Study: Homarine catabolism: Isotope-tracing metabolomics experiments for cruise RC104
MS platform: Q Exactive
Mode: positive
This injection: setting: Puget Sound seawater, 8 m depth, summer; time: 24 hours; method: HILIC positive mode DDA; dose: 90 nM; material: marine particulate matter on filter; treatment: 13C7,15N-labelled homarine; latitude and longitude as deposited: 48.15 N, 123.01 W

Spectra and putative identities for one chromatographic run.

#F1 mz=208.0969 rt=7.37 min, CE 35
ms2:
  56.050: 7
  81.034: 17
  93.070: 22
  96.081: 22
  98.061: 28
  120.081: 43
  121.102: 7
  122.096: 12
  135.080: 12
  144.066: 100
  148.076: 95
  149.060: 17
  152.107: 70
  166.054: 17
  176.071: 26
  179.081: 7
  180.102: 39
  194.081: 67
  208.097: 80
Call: Ion formula C11H14NO3+; adduct and structure open. Estimated probability 0.99.
Peaks: m/z 56.050 C3H6N+; m/z 81.034 C5H5O+; m/z 93.070 C7H9+; m/z 96.081 C6H10N+; m/z 98.061 C5H8NO+; m/z 120.081 C8H10N+ loss of C3H4O3; m/z 121.102 C9H13+ loss of C2HNO3; m/z 122.096 C8H12N+ loss of C3H2O3; m/z 135.080 C9H11O+ loss of C2H3NO2; m/z 144.066 C6H10NO3+ loss of C5H4; m/z 148.076 C9H10NO+ loss of C2H4O2; m/z 149.060 C9H9O2+ loss of C2H5NO; m/z 152.107 C9H14NO+ loss of C2O2; m/z 176.071 C10H10NO2+ loss of CH4O; m/z 180.102 C10H14NO2+ loss of CO; m/z 194.081 C10H12NO3+ loss of CH2; m/z 208.097 C11H14NO3+ precursor

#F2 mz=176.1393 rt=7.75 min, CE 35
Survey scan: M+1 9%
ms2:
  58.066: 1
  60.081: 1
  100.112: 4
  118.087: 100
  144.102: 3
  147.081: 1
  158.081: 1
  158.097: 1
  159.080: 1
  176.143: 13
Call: Ion formula probably C7H18N3O2+. Estimated probability 0.70.
Structure candidates for C7H17N3O2 [M+H]+, most likely first: 3-[bis(2-hydroxyethyl)amino]propanimidamide, N=C(N)CCN(CCO)CCO, p=18%; other, p=82%
Peaks: m/z 118.087 C5H12NO2+ loss of C2H6N2

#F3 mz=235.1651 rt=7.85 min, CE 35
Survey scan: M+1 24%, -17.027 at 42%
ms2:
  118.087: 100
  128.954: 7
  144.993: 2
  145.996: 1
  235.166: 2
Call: Ion formula C10H23N2O4+; adduct and structure open. Estimated probability 0.96.
Peaks: m/z 118.087 C5H12NO2+; m/z 235.166 C10H23N2O4+ precursor

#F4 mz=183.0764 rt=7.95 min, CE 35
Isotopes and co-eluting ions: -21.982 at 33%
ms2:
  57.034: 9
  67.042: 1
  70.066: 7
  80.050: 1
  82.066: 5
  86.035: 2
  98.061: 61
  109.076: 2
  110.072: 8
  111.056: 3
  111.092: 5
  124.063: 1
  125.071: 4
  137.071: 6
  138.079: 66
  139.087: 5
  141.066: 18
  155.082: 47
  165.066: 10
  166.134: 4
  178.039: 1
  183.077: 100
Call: Ion formula C8H11N2O3+; adduct and structure open. Estimated probability 0.98.
Peaks: m/z 57.034 C3H5O+; m/z 70.066 C4H8N+; m/z 82.066 C5H8N+; m/z 98.061 C5H8NO+ loss of C3H3NO2; m/z 111.056 C5H7N2O+ loss of C3H4O2; m/z 111.092 C6H11N2+ loss of C2O3; m/z 125.071 C6H9N2O+ loss of C2H2O2; m/z 137.071 C7H9N2O+ loss of CH2O2; m/z 138.079 C7H10N2O+•; m/z 139.087 C7H11N2O+ loss of CO2; m/z 141.066 C6H9N2O2+ loss of C2H2O; m/z 155.082 C7H11N2O2+ loss of CO; m/z 165.066 C8H9N2O2+ loss of H2O; m/z 183.077 C8H11N2O3+ precursor

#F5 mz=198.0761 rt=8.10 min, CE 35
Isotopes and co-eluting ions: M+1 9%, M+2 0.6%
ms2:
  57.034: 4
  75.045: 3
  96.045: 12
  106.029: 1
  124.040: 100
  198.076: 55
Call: Ion formula C9H12NO4+; adduct and structure open. Possibly formed in the source. Estimated probability 0.99.
Peaks: m/z 96.045 C5H6NO+; m/z 124.040 C6H6NO2+ loss of C3H6O2; m/z 198.076 C9H12NO4+ precursor

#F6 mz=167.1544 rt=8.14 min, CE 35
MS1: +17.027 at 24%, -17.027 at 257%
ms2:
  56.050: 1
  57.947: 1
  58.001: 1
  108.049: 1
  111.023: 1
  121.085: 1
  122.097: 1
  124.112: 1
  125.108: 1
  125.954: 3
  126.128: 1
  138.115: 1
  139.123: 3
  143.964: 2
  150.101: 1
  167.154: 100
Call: Ion formula C10H19N2+; adduct and structure open. Estimated probability 0.97.
Peaks: m/z 56.050 C3H6N+; m/z 122.097 C8H12N+ loss of C2H7N; m/z 124.112 C8H14N+ loss of C2H5N; m/z 125.108 C7H13N2+ loss of C3H6; m/z 126.128 C8H16N+ loss of C2H3N; m/z 139.123 C8H15N2+ loss of C2H4; m/z 167.154 C10H19N2+ precursor

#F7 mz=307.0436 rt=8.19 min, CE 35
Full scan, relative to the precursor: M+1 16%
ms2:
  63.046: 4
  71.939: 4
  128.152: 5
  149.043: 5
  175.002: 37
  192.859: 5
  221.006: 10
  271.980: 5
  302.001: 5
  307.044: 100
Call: Ion formula C10H12KN4O5+; adduct and structure open. This ion alone may not settle the call. Estimated probability 0.98.
Peaks: m/z 175.002 C5H4KN4O+; m/z 307.044 C10H12KN4O5+ precursor

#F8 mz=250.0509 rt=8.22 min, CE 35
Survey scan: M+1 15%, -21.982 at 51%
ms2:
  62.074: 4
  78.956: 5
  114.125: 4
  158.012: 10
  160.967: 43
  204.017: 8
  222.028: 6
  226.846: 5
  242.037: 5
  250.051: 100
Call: Ion formula C7H17KNO4S+; adduct and structure open. This ion alone may not settle the call. Estimated probability 0.98.
Peaks: m/z 160.967 C3H6KO3S+ loss of C4H11NO; m/z 250.051 C7H17KNO4S+ precursor

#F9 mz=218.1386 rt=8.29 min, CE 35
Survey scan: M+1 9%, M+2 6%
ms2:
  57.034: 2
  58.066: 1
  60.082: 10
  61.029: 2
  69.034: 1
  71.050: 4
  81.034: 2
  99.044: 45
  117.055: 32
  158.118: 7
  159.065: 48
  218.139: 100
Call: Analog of Carnitine (C[N+](C)(C)CC(O)CC(=O)[O-]); mass difference +56.0262, +C3H4O. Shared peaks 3, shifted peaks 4. Formula C10H19NO4, [M+H]+. The formula is firmer than the structure.
Peaks: m/z 57.034 C3H5O+; m/z 58.066 C3H8N+; m/z 60.082 C3H10N+; m/z 61.029 C2H5O2+; m/z 99.044 C5H7O2+; m/z 117.055 C5H9O3+; m/z 158.118 C8H16NO2+ loss of C2H4O2; m/z 159.065 C7H11O4+ loss of C3H9N; m/z 218.139 C10H20NO4+ precursor

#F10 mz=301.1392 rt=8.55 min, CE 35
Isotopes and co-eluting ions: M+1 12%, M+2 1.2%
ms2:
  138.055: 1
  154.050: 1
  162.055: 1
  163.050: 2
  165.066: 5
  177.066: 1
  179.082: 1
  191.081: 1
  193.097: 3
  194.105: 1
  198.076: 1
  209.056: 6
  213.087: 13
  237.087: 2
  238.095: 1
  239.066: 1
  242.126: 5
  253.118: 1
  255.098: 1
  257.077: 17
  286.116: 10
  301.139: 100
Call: C13H21N2O6+; most likely C13H20N2O6 as [M+H]+. No structure assigned. Likely class: Carboxylic acids and derivatives. Estimated probability 0.97.
Peaks: m/z 138.055 C7H8NO2+; m/z 163.050 C8H7N2O2+; m/z 165.066 C8H9N2O2+; m/z 191.081 C10H11N2O2+; m/z 193.097 C10H13N2O2+; m/z 213.087 C9H13N2O4+ loss of C4H8O2; m/z 237.087 C11H13N2O4+ loss of C2H8O2; m/z 239.066 C10H11N2O5+ loss of C3H10O; m/z 242.126 C11H18N2O4+•; m/z 255.098 C11H15N2O5+ loss of C2H6O; m/z 257.077 C10H13N2O6+ loss of C3H8; m/z 286.116 C12H18N2O6+•; m/z 301.139 C13H21N2O6+ precursor

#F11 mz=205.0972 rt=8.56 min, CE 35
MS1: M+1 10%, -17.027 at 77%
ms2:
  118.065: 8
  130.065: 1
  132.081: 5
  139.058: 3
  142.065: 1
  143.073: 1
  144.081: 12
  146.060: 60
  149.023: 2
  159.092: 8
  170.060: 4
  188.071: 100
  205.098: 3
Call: Level 2: Tryptophan | C11H12N2O2 | [M+H]+ | NC(Cc1c[nH]c2ccccc12)C(=O)O The spectrum does not separate it from O=C(O)CNCc1c[nH]c2ccccc12.
Peaks: m/z 118.065 C8H8N+ loss of C3H5NO2; m/z 130.065 C9H8N+ loss of C2H5NO2; m/z 132.081 C9H10N+ loss of C2H3NO2; m/z 142.065 C10H8N+ loss of CH5NO2; m/z 144.081 C10H10N+ loss of CH3NO2; m/z 146.060 C9H8NO+ loss of C2H5NO; m/z 159.092 C10H11N2+ loss of CH2O2; m/z 170.060 C11H8NO+ loss of H2O + NH3; m/z 188.071 C11H10NO2+ loss of NH3; m/z 205.098 C11H13N2O2+ precursor

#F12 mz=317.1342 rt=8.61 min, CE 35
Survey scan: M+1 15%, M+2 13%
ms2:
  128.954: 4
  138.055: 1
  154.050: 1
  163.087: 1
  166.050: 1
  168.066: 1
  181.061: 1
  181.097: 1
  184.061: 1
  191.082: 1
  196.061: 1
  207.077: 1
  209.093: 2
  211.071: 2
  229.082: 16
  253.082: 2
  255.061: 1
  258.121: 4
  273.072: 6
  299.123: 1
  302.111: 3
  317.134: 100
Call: Ion formula C13H21N2O7+; adduct and structure open. Estimated probability 0.96.
Peaks: m/z 138.055 C7H8NO2+; m/z 154.050 C7H8NO3+; m/z 163.087 C9H11N2O+; m/z 166.050 C8H8NO3+; m/z 168.066 C8H10NO3+; m/z 181.061 C8H9N2O3+; m/z 181.097 C9H13N2O2+; m/z 184.061 C8H10NO4+; m/z 191.082 C10H11N2O2+; m/z 196.061 C9H10NO4+; m/z 207.077 C10H11N2O3+; m/z 209.093 C10H13N2O3+; m/z 211.071 C9H11N2O4+; m/z 229.082 C9H13N2O5+ loss of C4H8O2; m/z 253.082 C11H13N2O5+ loss of C2H8O2; m/z 255.061 C10H11N2O6+ loss of C3H10O; m/z 258.121 C11H18N2O5+•; m/z 273.072 C10H13N2O7+ loss of C3H8; m/z 317.134 C13H21N2O7+ precursor

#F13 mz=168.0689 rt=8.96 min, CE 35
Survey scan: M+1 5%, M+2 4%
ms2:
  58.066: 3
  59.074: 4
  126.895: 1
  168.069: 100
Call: Ion formula C5H14NO3S+; adduct and structure open. Possibly formed in the source. Estimated probability 0.97.
Peaks: m/z 58.066 C3H8N+; m/z 168.069 C5H14NO3S+ precursor

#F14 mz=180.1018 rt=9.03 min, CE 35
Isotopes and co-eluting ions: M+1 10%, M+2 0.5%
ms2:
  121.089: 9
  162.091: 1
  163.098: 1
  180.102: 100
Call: Ion formula C10H14NO2+; adduct and structure open. Estimated probability 0.98.
Structure candidates for C10H13NO2 [M+H]+, most likely first: Sulcatin, Cc1cc[n+](C)cc1CCC(=O)[O-], p=35%; other, p=65%
Peaks: m/z 121.089 C8H11N+•; m/z 162.091 C10H12NO+ loss of H2O; m/z 180.102 C10H14NO2+ precursor

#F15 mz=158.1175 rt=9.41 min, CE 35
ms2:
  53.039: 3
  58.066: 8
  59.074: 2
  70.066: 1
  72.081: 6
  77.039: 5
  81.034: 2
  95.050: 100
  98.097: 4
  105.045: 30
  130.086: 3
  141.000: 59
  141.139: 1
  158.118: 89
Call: Ion formula C8H16NO2+; adduct and structure open. Estimated probability 0.98.
Peaks: m/z 58.066 C3H8N+; m/z 72.081 C4H10N+ loss of C4H6O2; m/z 77.039 C6H5+ loss of C2H11NO2; m/z 95.050 C6H7O+ loss of C2H9NO; m/z 158.118 C8H16NO2+ precursor

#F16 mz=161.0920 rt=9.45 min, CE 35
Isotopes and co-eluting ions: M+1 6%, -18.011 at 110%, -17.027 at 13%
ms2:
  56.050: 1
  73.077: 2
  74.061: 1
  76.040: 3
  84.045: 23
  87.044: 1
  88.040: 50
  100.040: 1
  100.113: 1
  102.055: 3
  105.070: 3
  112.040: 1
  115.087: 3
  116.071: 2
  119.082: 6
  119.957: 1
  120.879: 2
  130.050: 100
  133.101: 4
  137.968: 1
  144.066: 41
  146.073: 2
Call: C6H13N2O3+; most likely C6H12N2O3 as [M+H]+. No structure assigned. Estimated probability 0.99.
Structure candidates for C6H12N2O3 [M+H]+, most likely first: 2-acetamido-3-(methylamino)propanoic acid, CNCC(NC(C)=O)C(=O)O (in silico), p=14%; other, p=86%
Peaks: m/z 84.045 C4H6NO+ loss of C2H7NO2; m/z 88.040 C3H6NO2+ loss of C3H7NO; m/z 119.082 C4H11N2O2+ loss of C2H2O; m/z 130.050 C5H8NO3+ loss of CH5N; m/z 144.066 C6H10NO3+ loss of NH3

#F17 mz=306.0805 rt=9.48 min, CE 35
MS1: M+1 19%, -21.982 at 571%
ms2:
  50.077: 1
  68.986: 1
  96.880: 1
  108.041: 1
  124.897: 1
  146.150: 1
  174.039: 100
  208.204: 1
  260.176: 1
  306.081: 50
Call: Ion formula C10H13N5NaO5+; adduct and structure open. This ion alone may not settle the call. Estimated probability 0.94.
Peaks: m/z 174.039 C5H5N5NaO+; m/z 306.081 C10H13N5NaO5+ precursor

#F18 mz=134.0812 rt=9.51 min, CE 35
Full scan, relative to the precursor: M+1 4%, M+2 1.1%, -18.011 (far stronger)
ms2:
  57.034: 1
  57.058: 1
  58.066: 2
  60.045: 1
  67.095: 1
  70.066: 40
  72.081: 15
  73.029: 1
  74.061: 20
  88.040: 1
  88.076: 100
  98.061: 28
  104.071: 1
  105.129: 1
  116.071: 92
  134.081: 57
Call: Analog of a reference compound (CCNC(C(=O)O)C(C)O); mass difference -14.0157, -CH2. 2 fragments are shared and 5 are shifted. So [M+H]+ of C5H11NO3. Probably one CH2 fewer (demethylated form or lower homolog); the site is not known.
Peaks: m/z 60.045 C2H6NO+ loss of C3H6O2; m/z 70.066 C4H8N+ loss of CH2O2 + H2O; m/z 72.081 C4H10N+ loss of CH2O3; m/z 74.061 C3H8NO+ loss of C2H4O2; m/z 88.040 C3H6NO2+ loss of C2H6O; m/z 88.076 C4H10NO+ loss of CH2O2; m/z 98.061 C5H8NO+ loss of 2 H2O; m/z 104.071 C4H10NO2+ loss of CH2O; m/z 116.071 C5H10NO2+ loss of H2O; m/z 134.081 C5H12NO3+ precursor

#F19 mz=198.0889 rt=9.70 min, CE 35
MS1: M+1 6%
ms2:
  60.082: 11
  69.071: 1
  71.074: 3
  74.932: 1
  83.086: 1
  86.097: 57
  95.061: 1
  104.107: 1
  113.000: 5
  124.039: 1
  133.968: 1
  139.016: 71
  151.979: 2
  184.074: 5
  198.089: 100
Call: Ion formula C6H17NO4P+; adduct and structure open. Estimated probability 1.00.
Peaks: m/z 60.082 C3H10N+; m/z 86.097 C5H12N+; m/z 113.000 CH6O4P+ loss of C5H11N; m/z 139.016 C3H8O4P+ loss of C3H9N; m/z 184.074 C5H15NO4P+ loss of CH2; m/z 198.089 C6H17NO4P+ precursor

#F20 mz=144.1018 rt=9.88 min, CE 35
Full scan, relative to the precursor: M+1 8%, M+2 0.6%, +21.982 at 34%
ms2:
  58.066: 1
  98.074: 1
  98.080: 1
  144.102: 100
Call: Ion formula C7H14NO2+; adduct and structure open. Estimated probability 0.98.
Peaks: m/z 58.066 C3H8N+ loss of C4H6O2; m/z 144.102 C7H14NO2+ precursor
